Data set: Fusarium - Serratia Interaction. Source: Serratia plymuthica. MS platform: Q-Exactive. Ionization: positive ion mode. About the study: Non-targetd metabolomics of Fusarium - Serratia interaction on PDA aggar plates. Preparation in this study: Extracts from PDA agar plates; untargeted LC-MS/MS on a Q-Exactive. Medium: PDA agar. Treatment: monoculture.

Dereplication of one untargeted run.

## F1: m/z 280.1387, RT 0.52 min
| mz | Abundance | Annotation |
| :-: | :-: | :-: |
| 118.086 | 27 | C5H12NO2+ |
| 127.039 | 7 | C6H7O3+ |
| 130.086 | 11 |  |
| 198.112 | 15 | C10H16NO3+ (loss of CH6O4) |
| 216.123 | 56 | C10H18NO4+ (loss of CH2O2 + H2O) |
| 230.102 | 12 |  |
| 234.134 | 12 | C10H20NO5+ (loss of CH2O2) |
| 244.118 | 53 | C11H18NO5+ (loss of 2 H2O) |
| 262.128 | 100 | C11H20NO6+ (loss of H2O) |
| 280.139 | 9 | C11H22NO7+ (precursor) |
Interpretation: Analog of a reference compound (CC(C)CC(NC(C=O)C(O)C(O)C(O)CO)C(=O)O); mass difference -14.0157, -CH2. Ion C11H22NO7+, neutral C11H21NO7. The link is tentative.

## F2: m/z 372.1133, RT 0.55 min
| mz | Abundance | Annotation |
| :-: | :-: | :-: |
| 85.029 | 63 | C4H5O2+ |
| 97.028 | 75 | C5H5O2+ |
| 99.044 | 29 | C5H7O2+ |
| 127.039 | 100 | C6H7O3+ |
| 129.018 | 35 | C5H5O4+ |
| 145.049 | 93 | C6H9O4+ |
| 157.013 | 60 | C6H5O5+ |
| 175.024 | 28 | C6H7O6+ |
| 301.055 | 43 | C12H13O9+ (loss of H9NO3) |
| 319.066 | 49 | C12H15O10+ (loss of 2 H2O + NH3) |
Interpretation: Likely formula C12H18O12 ([M+NH4]+, ion C12H22NO12+).
Chance of each structure for C12H18O12 [M+NH4]+: 0.08 O=CC(O)C(O)C(O)C(O)COC(=O)CC(O)(CC(=O)O)C(=O)O | 0.03 O=C(O)CC(O)(CC(=O)OCC1OC(O)C(O)C(O)C1O)C(=O)O (in silico) | 0.89 other

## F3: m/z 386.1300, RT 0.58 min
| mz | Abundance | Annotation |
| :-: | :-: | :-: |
| 81.034 | 23 | C5H5O+ |
| 85.029 | 44 | C4H5O2+ |
| 97.028 | 44 | C5H5O2+ |
| 99.044 | 20 | C5H7O2+ |
| 118.086 | 40 |  |
| 127.039 | 91 | C6H7O3+ |
| 132.102 | 19 |  |
| 145.050 | 45 | C6H9O4+ |
| 171.029 | 100 | C7H7O5+ |
| 315.070 | 34 | C13H15O9+ (loss of H9NO3) |
Interpretation: The ion is C13H24NO12+.

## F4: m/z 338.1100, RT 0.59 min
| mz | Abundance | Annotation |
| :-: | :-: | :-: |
| 85.029 | 49 | C4H5O2+ |
| 97.028 | 37 | C5H5O2+ |
| 109.028 | 27 | C6H5O2+ |
| 127.039 | 71 | C6H7O3+ |
| 129.055 | 40 | C6H9O3+ |
| 141.018 | 100 | C6H5O4+ |
| 145.049 | 30 | C6H9O4+ |
| 159.029 | 69 | C6H7O5+ |
| 213.039 | 27 | C9H9O6+ |
| 285.060 | 43 | C12H13O8+ (loss of 2 H2O + NH3) |
Interpretation: Likely formula C12H16O10 ([M+NH4]+, ion C12H20NO10+).

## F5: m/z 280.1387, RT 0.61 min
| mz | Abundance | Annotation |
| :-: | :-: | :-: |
| 87.044 | 13 | C4H7O2+ |
| 118.086 | 22 | C5H12NO2+ |
| 130.086 | 10 | C6H12NO2+ |
| 144.066 | 9 | C6H10NO3+ |
| 198.112 | 15 | C10H16NO3+ (loss of CH6O4) |
| 216.123 | 54 | C10H18NO4+ (loss of CH2O2 + H2O) |
| 230.102 | 33 | C10H16NO5+ (loss of CH6O2) |
| 234.134 | 12 | C10H20NO5+ (loss of CH2O2) |
| 244.118 | 57 | C11H18NO5+ (loss of 2 H2O) |
| 262.128 | 100 | C11H20NO6+ (loss of H2O) |
Interpretation: Likely formula C11H21NO7 ([M+H]+, ion C11H22NO7+).
Chance of each structure for C11H21NO7 [M+H]+: 0.10 N-(1-Deoxy-1-fructosyl)valine, CC(C)C(NCC1(O)OC(CO)C(O)C1O)C(=O)O | 0.07 N-(1-deoxy-fructopyranos-1-yl)-valine betaine, CC(C)C(NCC1(O)OCC(O)C(O)C1O)C(=O)O | 0.05 CC(C)C(NCC(=O)C(O)C(O)C(O)CO)C(=O)O | 0.04 CC(C)C(NC(C=O)C(O)C(O)C(O)CO)C(=O)O | 0.74 other

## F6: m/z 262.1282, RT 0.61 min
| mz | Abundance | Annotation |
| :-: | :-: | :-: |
| 84.081 | 15 | C5H10N+ |
| 97.028 | 16 | C5H5O2+ |
| 118.086 | 25 | C5H12NO2+ |
| 130.086 | 16 | C6H12NO2+ |
| 143.058 | 12 |  |
| 196.097 | 12 | C10H14NO3+ (loss of CH6O3) |
| 198.113 | 35 | C10H16NO3+ (loss of CH2O2 + H2O) |
| 216.123 | 100 | C10H18NO4+ (loss of CH2O2) |
| 244.118 | 87 | C11H18NO5+ (loss of H2O) |
| 262.128 | 78 | C11H20NO6+ (precursor) |
Interpretation: The ion is C11H20NO6+.

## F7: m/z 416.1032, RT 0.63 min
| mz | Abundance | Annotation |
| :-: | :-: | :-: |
| 111.008 | 33 | C5H3O3+ |
| 129.018 | 47 | C5H5O4+ |
| 143.034 | 39 | C6H7O4+ |
| 157.013 | 32 | C6H5O5+ |
| 171.029 | 100 | C7H7O5+ |
| 175.024 | 16 | C6H7O6+ |
| 189.039 | 28 | C7H9O6+ |
| 327.034 | 21 | C13H11O10+ (loss of H11NO4) |
| 345.045 | 66 | C13H13O11+ (loss of H9NO3) |
| 363.056 | 27 | C13H15O12+ (loss of 2 H2O + NH3) |
Interpretation: Precursor ion composition C13H22NO14+; no structure assigned.

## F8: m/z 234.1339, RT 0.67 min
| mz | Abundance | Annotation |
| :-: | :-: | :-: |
| 86.097 | 25 | C5H12N+ |
| 88.039 | 18 | C3H6NO2+ |
| 98.096 | 10 | C6H12N+ |
| 128.107 | 22 | C7H14NO+ |
| 132.102 | 22 | C6H14NO2+ |
| 144.102 | 31 | C7H14NO2+ (loss of C3H6O3) |
| 174.112 | 13 | C8H16NO3+ (loss of C2H4O2) |
| 188.128 | 100 | C9H18NO3+ (loss of CH2O2) |
| 198.113 | 14 | C10H16NO3+ (loss of 2 H2O) |
| 234.134 | 26 | C10H20NO5+ (precursor) |
Interpretation: Likely formula C10H19NO5 ([M+H]+, ion C10H20NO5+). Class: Carboxylic acids and derivatives.
Chance of each structure for C10H19NO5 [M+H]+: 0.16 CC(C)CC(NCC(O)CC(=O)O)C(=O)O (in silico) | 0.11 CC(C)CC(NCCC(O)C(=O)O)C(=O)O | 0.73 other

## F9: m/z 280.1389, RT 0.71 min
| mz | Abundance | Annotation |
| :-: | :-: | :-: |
| 87.044 | 36 | C4H7O2+ |
| 98.060 | 20 | C5H8NO+ |
| 116.071 | 26 | C5H10NO2+ |
| 170.081 | 26 | C8H12NO3+ |
| 198.076 | 41 | C9H12NO4+ (loss of C2H10O3) |
| 216.123 | 26 | C10H18NO4+ (loss of CH2O2 + H2O) |
| 230.102 | 100 | C10H16NO5+ (loss of CH6O2) |
| 244.118 | 29 | C11H18NO5+ (loss of 2 H2O) |
| 248.113 | 32 | C10H18NO6+ (loss of CH4O) |
| 262.128 | 57 | C11H20NO6+ (loss of H2O) |
Interpretation: Likely formula C11H21NO7 ([M+H]+, ion C11H22NO7+).

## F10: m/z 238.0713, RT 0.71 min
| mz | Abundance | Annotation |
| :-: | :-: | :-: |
| 84.045 | 59 | C4H6NO+ |
| 86.060 | 37 | C4H8NO+ |
| 109.028 | 61 | C6H5O2+ |
| 126.055 | 47 | C6H8NO2+ |
| 127.039 | 100 | C6H7O3+ |
| 154.050 | 49 | C7H8NO3+ (loss of C4H4O2) |
| 171.029 | 38 | C7H7O5+ (loss of C4H5N) |
| 174.076 | 36 |  |
| 192.065 | 46 | C10H10NO3+ (loss of CH2O2) |
| 238.071 | 73 | C11H12NO5+ (precursor) |
Interpretation: The ion is C11H12NO5+.

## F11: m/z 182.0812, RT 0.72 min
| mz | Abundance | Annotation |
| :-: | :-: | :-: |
| 87.044 | 84 | C4H7O2+ (loss of C5H5NO) |
| 91.054 | 4 | C7H7+ (loss of C2H5NO3) |
| 96.044 | 100 | C5H6NO+ (loss of C4H6O2) |
| 119.049 | 11 | C8H7O+ (loss of CH5NO2) |
| 123.044 | 18 | C7H7O2+ (loss of C2H5NO) |
| 136.076 | 51 | C8H10NO+ (loss of CH2O2) |
| 147.044 | 10 | C9H7O2+ (loss of H2O + NH3) |
| 164.071 | 6 | C9H10NO2+ (loss of H2O) |
| 165.055 | 23 | C9H9O3+ (loss of NH3) |
| 182.081 | 83 | C9H12NO3+ (precursor) |
Interpretation: The ion is C9H12NO3+.
Chance of each structure for C9H11NO3 [M+H]+: 0.06 4-(4-oxo-1-pyridinyl)butanoic acid, O=C(O)CCCn1ccc(=O)cc1 | 0.04 4-(2-oxo-1-pyridinyl)butanoic acid, O=C(O)CCCn1ccccc1=O | 0.04 O=C([O-])CCC[n+]1cccc(O)c1 (in silico) | 0.86 other

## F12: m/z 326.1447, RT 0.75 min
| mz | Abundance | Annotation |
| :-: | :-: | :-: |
| 83.049 | 4 | C5H7O+ |
| 85.029 | 12 | C4H5O2+ |
| 97.028 | 6 | C5H5O2+ |
| 99.044 | 4 | C5H7O2+ |
| 111.044 | 10 | C6H7O2+ |
| 127.039 | 11 | C6H7O3+ |
| 129.055 | 100 | C6H9O3+ |
| 145.050 | 10 | C6H9O4+ |
| 273.097 | 6 | C12H17O7+ (loss of 2 H2O + NH3) |
Interpretation: The ion is C12H24NO9+.
